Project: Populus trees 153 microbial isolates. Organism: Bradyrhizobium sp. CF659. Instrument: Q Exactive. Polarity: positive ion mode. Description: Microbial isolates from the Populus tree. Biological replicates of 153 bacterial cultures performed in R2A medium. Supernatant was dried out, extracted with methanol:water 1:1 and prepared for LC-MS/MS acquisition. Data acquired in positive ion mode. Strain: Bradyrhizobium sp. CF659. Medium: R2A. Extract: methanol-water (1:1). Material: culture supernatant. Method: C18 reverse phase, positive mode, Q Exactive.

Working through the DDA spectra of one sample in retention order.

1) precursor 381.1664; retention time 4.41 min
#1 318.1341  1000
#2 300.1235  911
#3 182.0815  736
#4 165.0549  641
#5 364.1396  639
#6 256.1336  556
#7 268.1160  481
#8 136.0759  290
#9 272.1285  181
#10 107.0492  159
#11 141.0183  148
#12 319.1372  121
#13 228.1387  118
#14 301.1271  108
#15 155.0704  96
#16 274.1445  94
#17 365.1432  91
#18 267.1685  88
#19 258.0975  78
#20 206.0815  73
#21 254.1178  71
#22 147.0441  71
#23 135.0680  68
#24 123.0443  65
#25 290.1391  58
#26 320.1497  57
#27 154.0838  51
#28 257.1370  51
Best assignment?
Ion C18H25N2O7+, likely [M+NH4]+ of C18H21NO7; structure open. Class: Carboxylic acids and derivatives.
Assigned peaks: 107.0492 C7H7O+; 123.0443 C7H7O2+; 136.0759 C8H10NO+; 141.0183 C6H5O4+; 147.0441 C9H7O2+; 155.0704 C8H11O3+; 165.0549 C9H9O3+; 182.0815 C9H12NO3+; 206.0815 C11H12NO3+; 228.1387 C15H18NO+; 254.1178 C16H16NO2+; 256.1336 C16H18NO2+; 258.0975 C11H16NO6+; 272.1285 C16H18NO3+; 274.1445 C16H20NO3+; 290.1391 C16H20NO4+; 300.1235 C17H18NO4+; 318.1341 C17H20NO5+; 320.1497 C17H22NO5+; 364.1396 C18H22NO7+

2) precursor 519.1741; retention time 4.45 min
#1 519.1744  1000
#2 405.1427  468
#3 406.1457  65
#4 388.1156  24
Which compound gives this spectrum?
Ion C26H28N2NaO8+, likely [M+Na]+ of C26H28N2O8; structure open.
Assigned peaks: 388.1156 C21H19NNaO5+; 405.1427 C21H22N2NaO5+; 519.1744 C26H28N2NaO8+ precursor

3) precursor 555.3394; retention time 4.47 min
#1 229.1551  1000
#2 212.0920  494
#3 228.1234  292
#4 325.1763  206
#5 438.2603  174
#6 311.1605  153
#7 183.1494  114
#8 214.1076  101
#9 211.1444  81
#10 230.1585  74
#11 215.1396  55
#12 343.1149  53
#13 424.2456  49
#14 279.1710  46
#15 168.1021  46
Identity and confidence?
Ion C27H47N4O8+, likely [M+H]+ of C27H46N4O8; structure open.
Assigned peaks: 168.1021 C9H14NO2+; 183.1494 C10H19N2O+; 211.1444 C11H19N2O2+; 212.0920 C10H14NO4+; 214.1076 C10H16NO4+; 215.1396 C10H19N2O3+; 228.1234 C11H18NO4+; 229.1551 C11H21N2O3+; 279.1710 C15H23N2O3+; 311.1605 C15H23N2O5+; 325.1763 C16H25N2O5+; 343.1149 C14H19N2O8+; 424.2456 C21H34N3O6+; 438.2603 C22H36N3O6+

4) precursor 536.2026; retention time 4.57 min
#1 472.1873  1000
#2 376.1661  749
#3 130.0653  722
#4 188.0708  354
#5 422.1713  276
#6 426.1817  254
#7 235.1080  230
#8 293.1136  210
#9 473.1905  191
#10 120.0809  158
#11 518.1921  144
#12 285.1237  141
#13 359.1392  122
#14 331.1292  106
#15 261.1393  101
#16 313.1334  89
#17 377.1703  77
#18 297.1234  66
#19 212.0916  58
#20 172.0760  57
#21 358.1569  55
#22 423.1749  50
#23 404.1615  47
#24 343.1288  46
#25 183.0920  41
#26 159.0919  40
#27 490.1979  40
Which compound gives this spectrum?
Ion C28H30N3O8+, likely [M+H]+ of C28H29N3O8; structure open. Class: Carboxylic acids and derivatives.
Assigned peaks: 120.0809 C8H10N+; 130.0653 C9H8N+; 159.0919 C10H11N2+; 172.0760 C11H10NO+; 183.0920 C12H11N2+; 188.0708 C11H10NO2+; 212.0916 C10H14NO4+; 235.1080 C12H15N2O3+; 261.1393 C18H17N2+; 285.1237 C16H17N2O3+; 293.1136 C14H17N2O5+; 297.1234 C17H17N2O3+; 313.1334 C21H17N2O+; 331.1292 C17H19N2O5+; 343.1288 C18H19N2O5+; 359.1392 C22H19N2O3+; 376.1661 C22H22N3O3+; 404.1615 C23H22N3O4+; 422.1713 C23H24N3O5+; 426.1817 C26H24N3O3+; 472.1873 C27H26N3O5+; 490.1979 C27H28N3O6+; 518.1921 C28H28N3O7+

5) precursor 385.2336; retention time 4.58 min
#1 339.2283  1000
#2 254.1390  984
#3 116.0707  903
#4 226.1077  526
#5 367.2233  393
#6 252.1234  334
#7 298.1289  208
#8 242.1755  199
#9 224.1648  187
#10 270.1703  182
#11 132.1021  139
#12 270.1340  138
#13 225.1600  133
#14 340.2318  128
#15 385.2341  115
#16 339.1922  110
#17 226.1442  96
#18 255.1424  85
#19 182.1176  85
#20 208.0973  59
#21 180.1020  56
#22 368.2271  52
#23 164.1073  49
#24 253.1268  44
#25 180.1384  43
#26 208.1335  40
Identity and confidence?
Ion C19H33N2O6+, likely [M+H]+ of C19H32N2O6; structure open. Class: Carboxylic acids and derivatives.
Assigned peaks: 116.0707 C5H10NO2+; 132.1021 C6H14NO2+; 164.1073 C10H14NO+; 180.1020 C10H14NO2+; 180.1384 C11H18NO+; 182.1176 C10H16NO2+; 208.0973 C11H14NO3+; 208.1335 C12H18NO2+; 224.1648 C13H22NO2+; 225.1600 C12H21N2O2+; 226.1077 C11H16NO4+; 226.1442 C12H20NO3+; 242.1755 C13H24NO3+; 252.1234 C13H18NO4+; 254.1390 C13H20NO4+; 270.1340 C13H20NO5+; 270.1703 C14H24NO4+; 298.1289 C14H20NO6+; 339.1922 C17H27N2O5+; 339.2283 C18H31N2O4+; 367.2233 C19H31N2O5+; 385.2341 C19H33N2O6+ precursor

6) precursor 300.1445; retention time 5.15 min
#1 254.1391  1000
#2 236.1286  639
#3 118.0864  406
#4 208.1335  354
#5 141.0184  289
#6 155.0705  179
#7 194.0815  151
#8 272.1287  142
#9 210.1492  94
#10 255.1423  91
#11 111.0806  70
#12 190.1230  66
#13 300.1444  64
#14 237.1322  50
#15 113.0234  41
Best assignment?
Ion formula C14H22NO6+; adduct and structure open. Class: Carboxylic acids and derivatives.
Assigned peaks: 111.0806 C7H11O+; 113.0234 C5H5O3+; 118.0864 C5H12NO2+; 141.0184 C6H5O4+; 155.0705 C8H11O3+; 190.1230 C12H16NO+; 194.0815 C10H12NO3+; 208.1335 C12H18NO2+; 210.1492 C12H20NO2+; 236.1286 C13H18NO3+; 254.1391 C13H20NO4+; 300.1444 C14H22NO6+ precursor

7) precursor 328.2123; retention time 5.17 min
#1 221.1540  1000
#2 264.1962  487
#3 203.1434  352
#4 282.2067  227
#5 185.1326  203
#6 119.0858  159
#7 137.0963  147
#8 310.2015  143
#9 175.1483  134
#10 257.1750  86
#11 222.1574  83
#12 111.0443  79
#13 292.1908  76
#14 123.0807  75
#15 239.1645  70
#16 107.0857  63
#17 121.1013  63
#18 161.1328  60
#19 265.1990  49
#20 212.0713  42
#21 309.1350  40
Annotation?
Ion formula C17H30NO5+; adduct and structure open.
Assigned peaks: 107.0857 C8H11+; 111.0443 C6H7O2+; 119.0858 C9H11+; 121.1013 C9H13+; 123.0807 C8H11O+; 137.0963 C9H13O+; 161.1328 C12H17+; 175.1483 C13H19+; 185.1326 C14H17+; 203.1434 C14H19O+; 221.1540 C14H21O2+; 239.1645 C14H23O3+; 257.1750 C14H25O4+; 264.1962 C16H26NO2+; 282.2067 C16H28NO3+; 292.1908 C17H26NO3+; 310.2015 C17H28NO4+

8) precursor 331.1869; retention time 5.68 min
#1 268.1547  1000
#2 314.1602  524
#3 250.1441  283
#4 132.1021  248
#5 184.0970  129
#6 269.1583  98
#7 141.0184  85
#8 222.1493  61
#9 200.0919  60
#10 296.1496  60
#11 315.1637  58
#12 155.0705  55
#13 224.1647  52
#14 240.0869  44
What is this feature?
Ion formula C15H27N2O6+; adduct and structure open. Class: Carboxylic acids and derivatives.
Assigned peaks: 132.1021 C6H14NO2+; 141.0184 C6H5O4+; 155.0705 C8H11O3+; 184.0970 C9H14NO3+; 200.0919 C9H14NO4+; 222.1493 C13H20NO2+; 224.1647 C13H22NO2+; 250.1441 C14H20NO3+; 268.1547 C14H22NO4+; 296.1496 C15H22NO5+; 314.1602 C15H24NO6+

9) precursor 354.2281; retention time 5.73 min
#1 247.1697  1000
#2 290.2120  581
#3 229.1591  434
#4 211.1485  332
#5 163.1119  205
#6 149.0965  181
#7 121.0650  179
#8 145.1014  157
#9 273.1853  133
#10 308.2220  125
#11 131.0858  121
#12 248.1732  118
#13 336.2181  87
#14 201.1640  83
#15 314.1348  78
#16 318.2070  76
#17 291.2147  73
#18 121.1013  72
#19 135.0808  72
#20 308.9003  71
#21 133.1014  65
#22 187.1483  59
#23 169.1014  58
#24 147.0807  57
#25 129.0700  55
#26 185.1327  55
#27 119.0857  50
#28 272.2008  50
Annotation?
Ion formula C19H32NO5+; adduct and structure open.
Assigned peaks: 119.0857 C9H11+; 121.0650 C8H9O+; 121.1013 C9H13+; 129.0700 C10H9+; 131.0858 C10H11+; 133.1014 C10H13+; 135.0808 C9H11O+; 145.1014 C11H13+; 147.0807 C10H11O+; 149.0965 C10H13O+; 163.1119 C11H15O+; 169.1014 C13H13+; 185.1327 C14H17+; 187.1483 C14H19+; 201.1640 C15H21+; 211.1485 C16H19+; 229.1591 C16H21O+; 247.1697 C16H23O2+; 272.2008 C18H26NO+; 273.1853 C18H25O2+; 290.2120 C18H28NO2+; 308.2220 C18H30NO3+; 318.2070 C19H28NO3+; 336.2181 C19H30NO4+

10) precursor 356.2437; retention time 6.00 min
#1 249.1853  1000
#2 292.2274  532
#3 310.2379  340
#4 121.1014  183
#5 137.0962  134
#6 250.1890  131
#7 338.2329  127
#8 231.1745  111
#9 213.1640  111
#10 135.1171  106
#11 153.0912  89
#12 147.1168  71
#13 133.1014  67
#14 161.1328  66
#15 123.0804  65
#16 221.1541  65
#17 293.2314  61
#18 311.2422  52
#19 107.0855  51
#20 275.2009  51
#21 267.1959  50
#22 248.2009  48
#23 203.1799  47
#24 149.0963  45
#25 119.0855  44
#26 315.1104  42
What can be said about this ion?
Ion C19H34NO5+, likely [M+H]+ of C19H33NO5; structure open.
Assigned peaks: 107.0855 C8H11+; 119.0855 C9H11+; 121.1014 C9H13+; 123.0804 C8H11O+; 133.1014 C10H13+; 135.1171 C10H15+; 137.0962 C9H13O+; 147.1168 C11H15+; 149.0963 C10H13O+; 153.0912 C9H13O2+; 161.1328 C12H17+; 203.1799 C15H23+; 213.1640 C16H21+; 221.1541 C14H21O2+; 231.1745 C16H23O+; 248.2009 C16H26NO+; 249.1853 C16H25O2+; 267.1959 C16H27O3+; 275.2009 C18H27O2+; 292.2274 C18H30NO2+; 310.2379 C18H32NO3+; 338.2329 C19H32NO4+
